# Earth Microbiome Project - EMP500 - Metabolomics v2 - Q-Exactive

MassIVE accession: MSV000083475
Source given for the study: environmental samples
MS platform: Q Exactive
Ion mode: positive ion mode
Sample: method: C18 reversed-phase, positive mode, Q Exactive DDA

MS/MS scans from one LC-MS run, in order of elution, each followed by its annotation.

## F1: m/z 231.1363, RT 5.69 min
strong (>30%): 231.137 [C15H19O2+ precursor]
medium (5-30%): 69.070 [C5H9+] 83.086 [C6H11+] 161.096 [C11H13O+ (C4H6O lost)] 185.132 [C14H17+ (CH2O2 lost)] 195.117 [C15H15+ (2 H2O lost)] 213.092 213.128 [C15H17O+ (H2O lost)]
weak (<5%): 55.055 [C4H7+] 57.071 [C4H9+] 77.006 81.070 [C6H9+] 91.021 95.086 [C7H11+] 97.101 [C7H13+] 157.101 [C12H13+ (C3H6O2 lost)] 171.117 [C13H15+ (C2H4O2 lost)] 175.112 [C12H15O+ (C3H4O lost)] 185.096 [C13H13O+ (C2H6O lost)] 189.090 203.144 [C14H19O+ (CO lost)] 213.164
Call: The ion is C15H19O2+.

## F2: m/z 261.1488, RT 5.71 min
strong (>30%): 109.101 [C8H13+] 243.138 [C16H19O2+ (H2O lost)] 261.148 [C16H21O3+ precursor]
medium (5-30%): 95.086 [C7H11+] 121.101 [C9H13+] 151.039 [C8H7O3+] 159.117 [C12H15+] 201.163 215.144 [C15H19O+ (CH2O2 lost)] 215.179 225.128 [C16H17O+ (2 H2O lost)] 233.190 243.175 244.128
weak (<5%): 81.070 [C6H9+] 93.070 [C7H9+] 119.086 [C9H11+] 133.101 [C10H13+] 147.117 [C11H15+] 177.127 [C12H17O+ (C4H4O2 lost)] 187.148 [C14H19+ (C2H2O3 lost)] 229.105
Call: The ion is C16H21O3+.

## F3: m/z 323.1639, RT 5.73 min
strong (>30%): 323.163 [C21H23O3+ precursor]
medium (5-30%): 121.065 [C8H9O+] 135.080 [C9H11O+] 149.097 [C10H13O+] 161.096 [C11H13O+] 263.107 [C18H15O2+ (C3H8O lost)] 263.143 [C19H19O+ (C2H4O2 lost)] 277.125 277.158 [C20H21O+ (CH2O2 lost)] 282.183 305.154 [C21H21O2+ (H2O lost)]
weak (<5%): 107.049 [C7H7O+] 147.080 [C10H11O+] 159.081 [C11H11O+] 163.075 [C10H11O2+] 173.097 [C12H13O+] 185.096 [C13H13O+] 197.096 [C14H13O+] 239.105 259.148 [C20H19+ (CH2O2 + H2O lost)] 295.170 [C20H23O2+ (CO lost)] 305.121
Call: The ion is C21H23O3+.

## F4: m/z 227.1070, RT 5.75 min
strong (>30%): 209.096 [C15H13O+ (H2O lost)] 227.107 [C15H15O2+ precursor]
medium (5-30%): 166.078 181.101 [C14H13+ (CH2O2 lost)]
weak (<5%): 81.069 95.085 105.069 109.100 143.085 153.070 155.085 157.101 165.070 171.080 171.117 173.096 183.117 [C14H15+ (CO2 lost)] 185.096 185.133 199.111 199.148 209.132
Call: The ion is C15H15O2+.

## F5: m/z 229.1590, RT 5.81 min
strong (>30%): 229.159 [C16H21O+ precursor]
medium (5-30%): 81.070 [C6H9+] 109.065 [C7H9O+] 119.086 [C9H11+] 133.101 [C10H13+ (C6H8O lost)] 151.039 159.081 [C11H11O+ (C5H10 lost)] 159.117 [C12H15+ (C4H6O lost)] 173.096 [C12H13O+ (C4H8 lost)] 187.112 [C13H15O+ (C3H6 lost)] 201.127 [C14H17O+ (C2H4 lost)]
weak (<5%): 95.086 [C7H11+] 105.034 [C7H5O+] 121.101 [C9H13+] 123.080 [C8H11O+] 145.101 [C11H13+ (C5H8O lost)] 173.133 [C13H17+ (C3H4O lost)] 183.117 [C14H15+ (C2H6O lost)] 185.133 [C14H17+ (C2H4O lost)] 187.149 [C14H19+ (C2H2O lost)] 196.125 [C15H16+•] 211.148 [C16H19+ (H2O lost)]
Call: The ion is C16H21O+.
